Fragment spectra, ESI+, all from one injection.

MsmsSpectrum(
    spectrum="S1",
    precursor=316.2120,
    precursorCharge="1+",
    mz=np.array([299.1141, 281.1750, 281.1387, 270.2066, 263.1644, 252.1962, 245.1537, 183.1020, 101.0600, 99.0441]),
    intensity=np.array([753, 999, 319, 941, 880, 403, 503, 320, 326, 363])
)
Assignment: The ion is C16H30NO5+. Retention time: 173 s.
Fragment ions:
  281.1750 = C16H25O4+ (H2O + NH3 lost)
  270.2066 = C15H28NO3+ (CH2O2 lost)
  263.1644 = C16H23O3+ (2 H2O + NH3 lost)
  252.1962 = C15H26NO2+ (CH2O2 + H2O lost)
  245.1537 = C16H21O2+ (H9NO3 lost)
  183.1020 = C10H15O3+
  101.0600 = C5H9O2+
  99.0441 = C5H7O2+

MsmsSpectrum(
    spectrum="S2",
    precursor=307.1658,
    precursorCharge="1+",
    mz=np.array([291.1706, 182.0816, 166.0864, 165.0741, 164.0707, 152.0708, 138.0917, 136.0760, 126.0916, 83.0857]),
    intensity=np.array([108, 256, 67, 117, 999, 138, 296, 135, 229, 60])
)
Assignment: The ion is C16H23N2O4+. Retention time: 174 s.
Fragment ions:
  182.0816 = C9H12NO3+
  166.0864 = C9H12NO2+
  164.0707 = C9H10NO2+
  152.0708 = C8H10NO2+
  138.0917 = C8H12NO+
  136.0760 = C8H10NO+
  126.0916 = C7H12NO+
  83.0857 = C6H11+

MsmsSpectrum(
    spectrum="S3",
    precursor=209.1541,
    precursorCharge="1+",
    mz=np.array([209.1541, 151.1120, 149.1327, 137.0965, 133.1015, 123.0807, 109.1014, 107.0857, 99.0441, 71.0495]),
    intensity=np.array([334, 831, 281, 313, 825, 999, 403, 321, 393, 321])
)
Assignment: The ion is C13H21O2+. Retention time: 174 s.
Fragment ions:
  209.1541 = C13H21O2+ (precursor)
  151.1120 = C10H15O+ (C3H6O lost)
  149.1327 = C11H17+ (C2H4O2 lost)
  137.0965 = C9H13O+ (C4H8O lost)
  133.1015 = C10H13+ (C3H8O2 lost)
  123.0807 = C8H11O+ (C5H10O lost)
  109.1014 = C8H13+
  107.0857 = C8H11+
  99.0441 = C5H7O2+
  71.0495 = C4H7O+

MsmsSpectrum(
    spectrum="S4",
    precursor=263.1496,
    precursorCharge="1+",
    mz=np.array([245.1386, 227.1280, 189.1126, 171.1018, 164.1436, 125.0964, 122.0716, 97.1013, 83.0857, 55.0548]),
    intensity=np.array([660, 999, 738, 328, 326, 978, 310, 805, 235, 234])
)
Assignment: Tentative: MG 9:1;O2 (C12H22O6, [M+H]+). (monoacylglycerol). Retention time: 178 s.
Fragment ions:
  245.1386 = C12H21O5+ (H2O lost)
  227.1280 = C12H19O4+ (2 H2O lost)
  189.1126 = C9H17O4+ (C3H6O2 lost)
  171.1018 = C9H15O3+ (C3H8O3 lost)
  125.0964 = C8H13O+
  97.1013 = C7H13+
  83.0857 = C6H11+
  55.0548 = C4H7+

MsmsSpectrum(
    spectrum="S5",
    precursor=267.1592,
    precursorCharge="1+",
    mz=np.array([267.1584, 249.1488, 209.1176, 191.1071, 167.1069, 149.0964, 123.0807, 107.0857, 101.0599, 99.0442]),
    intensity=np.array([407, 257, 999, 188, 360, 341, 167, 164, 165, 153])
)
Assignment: The ion is C15H23O4+. Retention time: 178 s.
Fragment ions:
  267.1584 = C15H23O4+ (precursor)
  249.1488 = C15H21O3+ (H2O lost)
  209.1176 = C12H17O3+ (C3H6O lost)
  191.1071 = C12H15O2+ (C3H8O2 lost)
  167.1069 = C10H15O2+
  149.0964 = C10H13O+
  123.0807 = C8H11O+
  107.0857 = C8H11+
  101.0599 = C5H9O2+
  99.0442 = C5H7O2+

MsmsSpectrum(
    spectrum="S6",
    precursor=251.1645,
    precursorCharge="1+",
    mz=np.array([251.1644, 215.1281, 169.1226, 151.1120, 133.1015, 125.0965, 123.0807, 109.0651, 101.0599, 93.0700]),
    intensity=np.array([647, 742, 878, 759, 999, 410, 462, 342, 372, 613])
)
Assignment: The ion is C15H23O3+. Retention time: 179 s.
Fragment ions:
  251.1644 = C15H23O3+ (precursor)
  169.1226 = C10H17O2+ (C5H6O lost)
  151.1120 = C10H15O+
  133.1015 = C10H13+
  125.0965 = C8H13O+
  123.0807 = C8H11O+
  109.0651 = C7H9O+
  101.0599 = C5H9O2+
  93.0700 = C7H9+

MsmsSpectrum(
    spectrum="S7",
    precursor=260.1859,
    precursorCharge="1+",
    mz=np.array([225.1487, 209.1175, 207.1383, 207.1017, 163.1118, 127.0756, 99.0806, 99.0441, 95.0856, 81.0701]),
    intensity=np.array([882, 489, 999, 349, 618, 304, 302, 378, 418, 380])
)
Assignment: Likely formula C13H22O4 ([M+NH4]+, ion C13H26NO4+). Retention time: 181 s.
Fragment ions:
  225.1487 = C13H21O3+ (H2O + NH3 lost)
  207.1383 = C13H19O2+ (2 H2O + NH3 lost)
  163.1118 = C11H15O+ (C2H11NO3 lost)
  127.0756 = C7H11O2+
  99.0806 = C6H11O+
  99.0441 = C5H7O2+
  95.0856 = C7H11+
  81.0701 = C6H9+

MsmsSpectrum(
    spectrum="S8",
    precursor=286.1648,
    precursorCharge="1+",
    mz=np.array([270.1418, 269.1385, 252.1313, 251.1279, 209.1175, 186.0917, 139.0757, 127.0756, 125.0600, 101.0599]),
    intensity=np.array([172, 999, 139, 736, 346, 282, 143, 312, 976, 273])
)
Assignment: The ion is C14H24NO5+. Retention time: 184 s.
Fragment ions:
  269.1385 = C14H21O5+ (NH3 lost)
  251.1279 = C14H19O4+ (H2O + NH3 lost)
  209.1175 = C12H17O3+ (C2H7NO2 lost)
  186.0917 = C12H12NO+
  139.0757 = C8H11O2+
  127.0756 = C7H11O2+
  125.0600 = C7H9O2+
  101.0599 = C5H9O2+

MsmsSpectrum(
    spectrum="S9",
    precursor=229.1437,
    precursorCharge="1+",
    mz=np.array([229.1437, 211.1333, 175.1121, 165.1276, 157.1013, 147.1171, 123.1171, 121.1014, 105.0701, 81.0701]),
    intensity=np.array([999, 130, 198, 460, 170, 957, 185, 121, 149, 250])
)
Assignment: C12H20O4, [M+H]+: FA 12:2;O2 or an isomer (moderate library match). Class: fatty acid. Retention time: 186 s.
Fragment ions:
  229.1437 = C12H21O4+ (precursor)
  175.1121 = C12H15O+ (3 H2O lost)
  165.1276 = C11H17O+ (CH2O2 + H2O lost)
  157.1013 = C12H13+ (H8O4 lost)
  147.1171 = C11H15+ (CH6O4 lost)
  123.1171 = C9H15+
  121.1014 = C9H13+
  105.0701 = C8H9+
  81.0701 = C6H9+

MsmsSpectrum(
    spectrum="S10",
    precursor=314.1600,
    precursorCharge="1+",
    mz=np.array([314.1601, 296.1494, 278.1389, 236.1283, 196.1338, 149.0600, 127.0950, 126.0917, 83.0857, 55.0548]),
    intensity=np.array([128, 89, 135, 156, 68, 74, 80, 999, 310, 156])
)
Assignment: The ion is C15H24NO6+. Likely class: Carboxylic acids and derivatives. Retention time: 187 s.
Fragment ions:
  314.1601 = C15H24NO6+ (precursor)
  296.1494 = C15H22NO5+ (H2O lost)
  278.1389 = C15H20NO4+ (2 H2O lost)
  236.1283 = C13H18NO3+ (C2H6O3 lost)
  196.1338 = C11H18NO2+
  149.0600 = C9H9O2+
  126.0917 = C7H12NO+
  83.0857 = C6H11+
  55.0548 = C4H7+

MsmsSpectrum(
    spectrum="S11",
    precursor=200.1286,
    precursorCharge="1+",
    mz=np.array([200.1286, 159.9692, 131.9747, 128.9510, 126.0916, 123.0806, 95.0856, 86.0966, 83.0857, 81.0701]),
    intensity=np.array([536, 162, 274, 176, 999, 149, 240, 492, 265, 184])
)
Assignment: The ion is C10H18NO3+. Retention time: 187 s.
Fragment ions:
  200.1286 = C10H18NO3+ (precursor)
  126.0916 = C7H12NO+ (C3H6O2 lost)
  123.0806 = C8H11O+ (C2H7NO2 lost)
  95.0856 = C7H11+
  86.0966 = C5H12N+
  83.0857 = C6H11+
  81.0701 = C6H9+

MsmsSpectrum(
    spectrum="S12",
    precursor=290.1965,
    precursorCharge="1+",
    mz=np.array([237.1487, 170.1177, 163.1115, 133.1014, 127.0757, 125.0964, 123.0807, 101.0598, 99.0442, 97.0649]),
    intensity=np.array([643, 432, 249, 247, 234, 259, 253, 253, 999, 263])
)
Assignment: The ion is C14H28NO5+. Retention time: 189 s.
Fragment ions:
  237.1487 = C14H21O3+ (2 H2O + NH3 lost)
  170.1177 = C9H16NO2+
  163.1115 = C11H15O+
  133.1014 = C10H13+
  127.0757 = C7H11O2+
  125.0964 = C8H13O+
  123.0807 = C8H11O+
  101.0598 = C5H9O2+
  99.0442 = C5H7O2+
  97.0649 = C6H9O+

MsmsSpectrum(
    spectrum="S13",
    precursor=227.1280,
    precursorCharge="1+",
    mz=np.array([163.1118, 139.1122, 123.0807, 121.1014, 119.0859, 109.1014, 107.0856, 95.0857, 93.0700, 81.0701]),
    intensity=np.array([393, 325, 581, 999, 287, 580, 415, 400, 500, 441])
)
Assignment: The ion is C12H19O4+. Retention time: 190 s.
Fragment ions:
  163.1118 = C11H15O+ (CH2O2 + H2O lost)
  139.1122 = C9H15O+ (C3H4O3 lost)
  123.0807 = C8H11O+
  121.1014 = C9H13+
  119.0859 = C9H11+
  109.1014 = C8H13+
  107.0856 = C8H11+
  95.0857 = C7H11+
  93.0700 = C7H9+
  81.0701 = C6H9+

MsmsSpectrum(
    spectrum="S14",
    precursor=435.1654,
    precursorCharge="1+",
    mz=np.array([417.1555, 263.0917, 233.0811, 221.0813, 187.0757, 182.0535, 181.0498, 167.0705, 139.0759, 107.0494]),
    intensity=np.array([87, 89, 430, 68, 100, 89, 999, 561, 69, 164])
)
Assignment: Likely formula C22H26O9 ([M+H]+, ion C22H27O9+). Likely class: Furanoid lignans. Retention time: 191 s.
Fragment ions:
  417.1555 = C22H25O8+ (H2O lost)
  263.0917 = C14H15O5+
  233.0811 = C13H13O4+
  221.0813 = C12H13O4+
  187.0757 = C12H11O2+
  181.0498 = C9H9O4+
  167.0705 = C9H11O3+
  139.0759 = C8H11O2+
  107.0494 = C7H7O+
Ranked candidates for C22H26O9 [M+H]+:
  Ciwujiatone, COc1cc(C(=O)C2COC(c3cc(OC)c(O)c(OC)c3)C2CO)cc(OC)c1O 45%
  COc1cc(C2OCC3C2COC3(O)c2cc(OC)c(O)c(OC)c2)cc(OC)c1O (in silico) 3%
  not listed 52%

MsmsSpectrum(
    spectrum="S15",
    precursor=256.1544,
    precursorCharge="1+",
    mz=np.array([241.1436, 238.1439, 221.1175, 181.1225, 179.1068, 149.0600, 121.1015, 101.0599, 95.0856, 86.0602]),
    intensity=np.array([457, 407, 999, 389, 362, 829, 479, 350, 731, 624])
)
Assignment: Ion formula probably C13H22NO4+. Retention time: 193 s.
Fragment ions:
  238.1439 = C13H20NO3+ (H2O lost)
  221.1175 = C13H17O3+ (H2O + NH3 lost)
  181.1225 = C11H17O2+ (C2H5NO2 lost)
  179.1068 = C11H15O2+ (C2H7NO2 lost)
  121.1015 = C9H13+
  101.0599 = C5H9O2+
  95.0856 = C7H11+

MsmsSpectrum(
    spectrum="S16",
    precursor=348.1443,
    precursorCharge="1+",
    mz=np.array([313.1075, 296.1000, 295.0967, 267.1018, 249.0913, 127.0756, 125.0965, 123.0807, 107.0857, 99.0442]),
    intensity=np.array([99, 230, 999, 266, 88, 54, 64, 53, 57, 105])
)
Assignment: Likely formula C18H18O6 ([M+NH4]+, ion C18H22NO6+). Retention time: 193 s.
Fragment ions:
  313.1075 = C18H17O5+ (H2O + NH3 lost)
  295.0967 = C18H15O4+ (2 H2O + NH3 lost)
  267.1018 = C17H15O3+ (CH7NO3 lost)
  249.0913 = C17H13O2+ (CH9NO4 lost)
  127.0756 = C7H11O2+
  125.0965 = C8H13O+
  123.0807 = C8H11O+
  107.0857 = C8H11+
  99.0442 = C5H7O2+
Ranked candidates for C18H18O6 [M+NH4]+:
  O=C(O)CCc1ccc(O)c(-c2cc(CCC(=O)O)ccc2O)c1 20%
  2,2-bis(3-hydroxyphenyl)hexanedioic acid, O=C(O)CCCC(C(=O)O)(c1cccc(O)c1)c1cccc(O)c1 5%
  not listed 75%

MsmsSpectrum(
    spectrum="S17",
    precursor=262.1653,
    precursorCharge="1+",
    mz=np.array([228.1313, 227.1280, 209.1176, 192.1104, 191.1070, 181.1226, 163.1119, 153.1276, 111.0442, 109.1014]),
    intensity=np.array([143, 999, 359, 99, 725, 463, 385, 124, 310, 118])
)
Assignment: Likely formula C12H20O5 ([M+NH4]+, ion C12H24NO5+). Retention time: 195 s.
Fragment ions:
  227.1280 = C12H19O4+ (H2O + NH3 lost)
  209.1176 = C12H17O3+ (2 H2O + NH3 lost)
  191.1070 = C12H15O2+ (H9NO3 lost)
  181.1226 = C11H17O2+ (CH7NO3 lost)
  163.1119 = C11H15O+ (CH9NO4 lost)
  153.1276 = C10H17O+
  111.0442 = C6H7O2+
  109.1014 = C8H13+
Ranked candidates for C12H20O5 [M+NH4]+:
  4-Oxododecanedioic acid, O=C(O)CCCCCCCC(=O)CCC(=O)O 30%
  6-Oxododecanedioic acid, O=C(O)CCCCCC(=O)CCCCC(=O)O 4%
  not listed 66%

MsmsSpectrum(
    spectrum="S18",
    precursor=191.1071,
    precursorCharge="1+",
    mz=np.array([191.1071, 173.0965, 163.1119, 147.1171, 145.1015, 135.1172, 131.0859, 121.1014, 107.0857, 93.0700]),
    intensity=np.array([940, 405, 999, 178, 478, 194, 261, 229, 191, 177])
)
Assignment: The ion is C12H15O2+. May be an in-source fragment. Retention time: 195 s.
Fragment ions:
  191.1071 = C12H15O2+ (precursor)
  173.0965 = C12H13O+ (H2O lost)
  163.1119 = C11H15O+ (CO lost)
  147.1171 = C11H15+ (CO2 lost)
  145.1015 = C11H13+ (CH2O2 lost)
  135.1172 = C10H15+ (C2O2 lost)
  131.0859 = C10H11+ (C2H4O2 lost)
  121.1014 = C9H13+ (C3H2O2 lost)
  107.0857 = C8H11+ (C4H4O2 lost)
  93.0700 = C7H9+ (C5H6O2 lost)

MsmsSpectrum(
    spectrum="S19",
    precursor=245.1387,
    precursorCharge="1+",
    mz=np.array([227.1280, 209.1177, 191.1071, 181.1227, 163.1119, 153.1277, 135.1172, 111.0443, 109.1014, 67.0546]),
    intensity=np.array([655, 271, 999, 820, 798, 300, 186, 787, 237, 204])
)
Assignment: Likely formula C12H20O5 ([M+H]+, ion C12H21O5+). Retention time: 195 s.
Fragment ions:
  227.1280 = C12H19O4+ (H2O lost)
  209.1177 = C12H17O3+ (2 H2O lost)
  191.1071 = C12H15O2+ (3 H2O lost)
  181.1227 = C11H17O2+ (CH2O2 + H2O lost)
  163.1119 = C11H15O+ (CH6O4 lost)
  153.1277 = C10H17O+ (C2H4O4 lost)
  135.1172 = C10H15+
  111.0443 = C6H7O2+
  109.1014 = C8H13+
  67.0546 = C5H7+
Ranked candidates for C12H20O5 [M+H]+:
  4-Oxododecanedioic acid, O=C(O)CCCCCCCC(=O)CCC(=O)O 18%
  not listed 82%

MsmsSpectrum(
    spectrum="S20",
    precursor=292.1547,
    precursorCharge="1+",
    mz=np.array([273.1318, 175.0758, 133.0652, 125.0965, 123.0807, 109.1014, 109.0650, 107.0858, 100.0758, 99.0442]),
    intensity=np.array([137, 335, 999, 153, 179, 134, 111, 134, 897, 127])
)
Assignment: The ion is C16H22NO4+. Retention time: 196 s.
Fragment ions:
  175.0758 = C11H11O2+
  133.0652 = C9H9O+
  125.0965 = C8H13O+
  123.0807 = C8H11O+
  109.1014 = C8H13+
  109.0650 = C7H9O+
  107.0858 = C8H11+
  100.0758 = C5H10NO+
  99.0442 = C5H7O2+

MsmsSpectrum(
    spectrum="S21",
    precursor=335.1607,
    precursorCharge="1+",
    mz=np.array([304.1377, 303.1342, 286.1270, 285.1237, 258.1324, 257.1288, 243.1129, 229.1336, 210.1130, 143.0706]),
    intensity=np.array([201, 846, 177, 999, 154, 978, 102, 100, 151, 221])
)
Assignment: Likely formula C17H22N2O5 ([M+H]+, ion C17H23N2O5+). Retention time: 196 s.
Fragment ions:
  303.1342 = C16H19N2O4+ (CH4O lost)
  285.1237 = C16H17N2O3+ (CH6O2 lost)
  257.1288 = C15H17N2O2+ (C2H6O3 lost)
  243.1129 = C14H15N2O2+ (C3H8O3 lost)
  229.1336 = C14H17N2O+
  210.1130 = C11H16NO3+
  143.0706 = C7H11O3+

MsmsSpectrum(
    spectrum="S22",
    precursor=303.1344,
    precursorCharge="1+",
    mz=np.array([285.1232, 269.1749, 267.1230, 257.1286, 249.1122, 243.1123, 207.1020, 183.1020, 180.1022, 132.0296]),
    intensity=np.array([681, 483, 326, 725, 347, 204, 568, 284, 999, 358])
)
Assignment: The ion is C16H19N2O4+. Retention time: 196 s.
Fragment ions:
  285.1232 = C16H17N2O3+ (H2O lost)
  257.1286 = C15H17N2O2+ (CH2O2 lost)
  249.1122 = C14H17O4+ (C2H2N2 lost)
  243.1123 = C14H15N2O2+ (C2H4O2 lost)
  207.1020 = C12H15O3+ (C4H4N2O lost)
  183.1020 = C10H15O3+
  180.1022 = C10H14NO2+
  132.0296 = C4H6NO4+

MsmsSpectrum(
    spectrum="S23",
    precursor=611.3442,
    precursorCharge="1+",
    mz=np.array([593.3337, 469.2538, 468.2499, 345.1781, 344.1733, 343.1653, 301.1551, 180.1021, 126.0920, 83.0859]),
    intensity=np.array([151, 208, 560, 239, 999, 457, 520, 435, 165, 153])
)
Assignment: Likely formula C33H46N4O7 ([M+H]+, ion C33H47N4O7+). Likely class: Tetrapyrroles and derivatives. Retention time: 197 s.
Fragment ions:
  593.3337 = C33H45N4O6+ (H2O lost)
  468.2499 = C26H34N3O5+
  344.1733 = C19H24N2O4+•
  343.1653 = C19H23N2O4+
  301.1551 = C17H21N2O3+
  180.1021 = C10H14NO2+
  126.0920 = C7H12NO+
  83.0859 = C6H11+

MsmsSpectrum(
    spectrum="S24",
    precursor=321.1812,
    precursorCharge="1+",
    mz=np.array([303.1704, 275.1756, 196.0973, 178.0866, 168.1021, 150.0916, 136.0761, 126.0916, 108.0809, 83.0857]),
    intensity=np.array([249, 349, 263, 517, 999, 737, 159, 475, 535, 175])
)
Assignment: The ion is C17H25N2O4+. Retention time: 200 s.
Fragment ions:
  303.1704 = C17H23N2O3+ (H2O lost)
  275.1756 = C16H23N2O2+ (CH2O2 lost)
  196.0973 = C10H14NO3+
  178.0866 = C10H12NO2+
  168.1021 = C9H14NO2+
  150.0916 = C9H12NO+
  136.0761 = C8H10NO+
  126.0916 = C7H12NO+
  108.0809 = C7H10N+
  83.0857 = C6H11+

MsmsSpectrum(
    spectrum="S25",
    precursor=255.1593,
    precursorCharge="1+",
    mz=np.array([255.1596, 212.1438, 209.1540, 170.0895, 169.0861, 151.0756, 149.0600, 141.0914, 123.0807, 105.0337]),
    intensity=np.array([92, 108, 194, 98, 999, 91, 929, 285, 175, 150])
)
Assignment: Likely formula C14H22O4 ([M+H]+, ion C14H23O4+). Retention time: 200 s.
Fragment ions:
  255.1596 = C14H23O4+ (precursor)
  209.1540 = C13H21O2+ (CH2O2 lost)
  169.0861 = C9H13O3+ (C5H10O lost)
  151.0756 = C9H11O2+
  141.0914 = C8H13O2+
  123.0807 = C8H11O+
  105.0337 = C7H5O+

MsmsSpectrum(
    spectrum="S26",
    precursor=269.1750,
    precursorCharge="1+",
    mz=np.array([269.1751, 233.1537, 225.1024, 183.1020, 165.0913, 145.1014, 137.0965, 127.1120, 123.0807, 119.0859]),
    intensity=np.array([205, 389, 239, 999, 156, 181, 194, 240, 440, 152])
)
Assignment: The ion is C15H25O4+. Retention time: 202 s.
Fragment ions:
  269.1751 = C15H25O4+ (precursor)
  233.1537 = C15H21O2+ (2 H2O lost)
  183.1020 = C10H15O3+ (C5H10O lost)
  165.0913 = C10H13O2+
  145.1014 = C11H13+
  137.0965 = C9H13O+
  127.1120 = C8H15O+
  123.0807 = C8H11O+
  119.0859 = C9H11+

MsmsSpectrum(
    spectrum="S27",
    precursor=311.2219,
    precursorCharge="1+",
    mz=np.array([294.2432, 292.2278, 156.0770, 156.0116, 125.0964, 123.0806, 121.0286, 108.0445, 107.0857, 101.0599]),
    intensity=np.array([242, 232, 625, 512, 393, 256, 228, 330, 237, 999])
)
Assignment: The ion is C18H31O4+. Retention time: 203 s.
Fragment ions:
  125.0964 = C8H13O+
  123.0806 = C8H11O+
  121.0286 = C7H5O2+
  107.0857 = C8H11+
  101.0599 = C5H9O2+

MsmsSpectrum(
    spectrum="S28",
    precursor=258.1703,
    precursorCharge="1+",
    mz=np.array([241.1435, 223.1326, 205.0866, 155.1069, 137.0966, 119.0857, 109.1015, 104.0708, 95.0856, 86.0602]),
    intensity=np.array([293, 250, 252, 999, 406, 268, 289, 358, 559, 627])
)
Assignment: The ion is C13H24NO4+. Retention time: 204 s.
Fragment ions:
  241.1435 = C13H21O4+ (NH3 lost)
  223.1326 = C13H19O3+ (H2O + NH3 lost)
  155.1069 = C9H15O2+
  137.0966 = C9H13O+
  119.0857 = C9H11+
  109.1015 = C8H13+
  95.0856 = C7H11+

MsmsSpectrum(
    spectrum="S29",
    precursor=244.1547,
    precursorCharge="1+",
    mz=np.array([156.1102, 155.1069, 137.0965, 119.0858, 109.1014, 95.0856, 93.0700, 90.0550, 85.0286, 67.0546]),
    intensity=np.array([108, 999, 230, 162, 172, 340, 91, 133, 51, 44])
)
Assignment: The ion is C12H22NO4+. Retention time: 204 s.
Fragment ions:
  155.1069 = C9H15O2+ (C3H7NO2 lost)
  137.0965 = C9H13O+
  119.0858 = C9H11+
  109.1014 = C8H13+
  95.0856 = C7H11+
  93.0700 = C7H9+
  90.0550 = C3H8NO2+
  85.0286 = C4H5O2+
  67.0546 = C5H7+

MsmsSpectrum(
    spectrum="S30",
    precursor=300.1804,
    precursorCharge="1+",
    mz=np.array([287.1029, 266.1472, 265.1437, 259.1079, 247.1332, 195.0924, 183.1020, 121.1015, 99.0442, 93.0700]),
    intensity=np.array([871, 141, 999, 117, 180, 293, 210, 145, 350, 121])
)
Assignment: Likely formula C15H22O5 ([M+NH4]+, ion C15H26NO5+). Retention time: 205 s.
Fragment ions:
  265.1437 = C15H21O4+ (H2O + NH3 lost)
  247.1332 = C15H19O3+ (2 H2O + NH3 lost)
  183.1020 = C10H15O3+
  121.1015 = C9H13+
  99.0442 = C5H7O2+
  93.0700 = C7H9+

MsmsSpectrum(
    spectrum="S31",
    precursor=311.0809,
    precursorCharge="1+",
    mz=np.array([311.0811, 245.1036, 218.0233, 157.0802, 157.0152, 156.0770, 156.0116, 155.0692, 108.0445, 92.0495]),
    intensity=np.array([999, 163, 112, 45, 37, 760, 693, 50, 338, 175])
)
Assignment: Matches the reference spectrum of Sulfadimethoxine. Formula C12H14N4O4S, ion [M+H]+, structure c1cc(S(=O)(=O)Nc2cc(OC)nc(OC)n2)ccc1N. The spectrum does not separate it from Sulfadoxine (COc1ncnc(NS(=O)(=O)c2ccc(N)cc2)c1OC). (Benzene and substituted derivatives). Retention time: 206 s.
Fragment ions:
  311.0811 = C12H15N4O4S+ (precursor)
  245.1036 = C12H13N4O2+ (H2O2S lost)
  218.0233 = C6H8N3O4S+ (C6H7N lost)
  156.0770 = C6H10N3O2+
  156.0116 = C6H6NO2S+
  108.0445 = C6H6NO+
  92.0495 = C6H6N+

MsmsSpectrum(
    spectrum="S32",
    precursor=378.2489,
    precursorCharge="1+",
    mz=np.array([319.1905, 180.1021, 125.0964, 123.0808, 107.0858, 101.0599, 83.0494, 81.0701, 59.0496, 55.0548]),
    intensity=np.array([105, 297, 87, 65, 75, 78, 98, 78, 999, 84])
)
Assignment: The ion is C18H36NO7+. Retention time: 207 s.
Fragment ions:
  180.1021 = C10H14NO2+
  125.0964 = C8H13O+
  123.0808 = C8H11O+
  107.0858 = C8H11+
  101.0599 = C5H9O2+
  83.0494 = C5H7O+
  81.0701 = C6H9+
  59.0496 = C3H7O+
  55.0548 = C4H7+

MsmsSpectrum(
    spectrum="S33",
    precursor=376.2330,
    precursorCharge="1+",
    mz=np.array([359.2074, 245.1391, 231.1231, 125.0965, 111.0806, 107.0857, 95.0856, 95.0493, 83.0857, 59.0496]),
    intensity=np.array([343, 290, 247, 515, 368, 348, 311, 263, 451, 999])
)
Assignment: Likely formula C18H30O7 ([M+NH4]+, ion C18H34NO7+). Retention time: 208 s.
Fragment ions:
  359.2074 = C18H31O7+ (NH3 lost)
  245.1391 = C12H21O5+
  231.1231 = C11H19O5+
  125.0965 = C8H13O+
  111.0806 = C7H11O+
  107.0857 = C8H11+
  95.0856 = C7H11+
  95.0493 = C6H7O+
  83.0857 = C6H11+
  59.0496 = C3H7O+

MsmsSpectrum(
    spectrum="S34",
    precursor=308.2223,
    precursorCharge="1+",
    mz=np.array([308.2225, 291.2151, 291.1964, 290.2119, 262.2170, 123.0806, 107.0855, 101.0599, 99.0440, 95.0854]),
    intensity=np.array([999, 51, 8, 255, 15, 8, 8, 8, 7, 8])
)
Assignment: Likely formula C18H29NO3 ([M+H]+, ion C18H30NO3+). Retention time: 211 s.
Fragment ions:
  308.2225 = C18H30NO3+ (precursor)
  290.2119 = C18H28NO2+ (H2O lost)
  262.2170 = C17H28NO+ (CH2O2 lost)
Ranked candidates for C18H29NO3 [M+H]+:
  1-hydroxy-12-(5-hydroxy-6-methylpyridin-2-yl)dodecan-6-one, Cc1nc(CCCCCCC(=O)CCCCCO)ccc1O 6%
  12-(4-hydroxyanilino)dodecanoic acid, O=C(O)CCCCCCCCCCCNc1ccc(O)cc1 4%
  O=C(O)CC1(CN2CC3(CCCCC3)CC2=O)CCCCC1 3%
  not listed 87%

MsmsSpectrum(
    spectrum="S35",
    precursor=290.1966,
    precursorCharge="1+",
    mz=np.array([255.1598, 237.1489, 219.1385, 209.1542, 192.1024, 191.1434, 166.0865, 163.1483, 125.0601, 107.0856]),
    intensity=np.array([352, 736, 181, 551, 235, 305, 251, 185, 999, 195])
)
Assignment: The ion is C14H28NO5+. Retention time: 211 s.
Fragment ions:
  255.1598 = C14H23O4+ (H2O + NH3 lost)
  237.1489 = C14H21O3+ (2 H2O + NH3 lost)
  219.1385 = C14H19O2+ (H9NO3 lost)
  209.1542 = C13H21O2+ (CH7NO3 lost)
  192.1024 = C11H14NO2+ (C3H14O3 lost)
  191.1434 = C13H19O+ (CH9NO4 lost)
  163.1483 = C12H19+
  125.0601 = C7H9O2+
  107.0856 = C8H11+

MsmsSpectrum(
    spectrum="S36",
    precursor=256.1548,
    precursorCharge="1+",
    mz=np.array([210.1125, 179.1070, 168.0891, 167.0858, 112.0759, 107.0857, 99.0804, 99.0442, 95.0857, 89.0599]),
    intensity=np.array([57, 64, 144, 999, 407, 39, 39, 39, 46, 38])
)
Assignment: Ion formula probably C13H22NO4+. Retention time: 214 s.
Fragment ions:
  210.1125 = C11H16NO3+ (C2H6O lost)
  179.1070 = C11H15O2+ (C2H7NO2 lost)
  167.0858 = C13H11+ (H11NO4 lost)
  112.0759 = C6H10NO+
  95.0857 = C7H11+

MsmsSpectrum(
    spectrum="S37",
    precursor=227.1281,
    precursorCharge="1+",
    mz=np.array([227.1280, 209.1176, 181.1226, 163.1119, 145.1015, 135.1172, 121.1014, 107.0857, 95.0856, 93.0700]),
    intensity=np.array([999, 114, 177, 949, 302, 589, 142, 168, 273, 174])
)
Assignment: The ion is C12H19O4+. Retention time: 214 s.
Fragment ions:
  227.1280 = C12H19O4+ (precursor)
  209.1176 = C12H17O3+ (H2O lost)
  181.1226 = C11H17O2+ (CH2O2 lost)
  163.1119 = C11H15O+ (CH2O2 + H2O lost)
  145.1015 = C11H13+ (CH6O4 lost)
  135.1172 = C10H15+ (C2H4O4 lost)
  121.1014 = C9H13+
  107.0857 = C8H11+
  95.0856 = C7H11+
  93.0700 = C7H9+

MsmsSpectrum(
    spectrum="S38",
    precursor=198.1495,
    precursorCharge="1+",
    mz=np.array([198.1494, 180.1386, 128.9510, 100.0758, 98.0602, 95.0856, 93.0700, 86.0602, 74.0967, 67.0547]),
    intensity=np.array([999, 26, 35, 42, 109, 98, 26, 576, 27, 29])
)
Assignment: The ion is C11H20NO2+. Retention time: 214 s.
Fragment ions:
  198.1494 = C11H20NO2+ (precursor)
  180.1386 = C11H18NO+ (H2O lost)
  100.0758 = C5H10NO+ (C6H10O lost)
  98.0602 = C5H8NO+
  95.0856 = C7H11+
  93.0700 = C7H9+
  86.0602 = C4H8NO+
  74.0967 = C4H12N+
  67.0547 = C5H7+

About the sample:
Organism: Homo sapiens
Acquired on: Q Exactive
Study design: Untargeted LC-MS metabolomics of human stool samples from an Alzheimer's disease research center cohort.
This injection: material: stool
Study: U19 Stanford ADRC Samples
Repository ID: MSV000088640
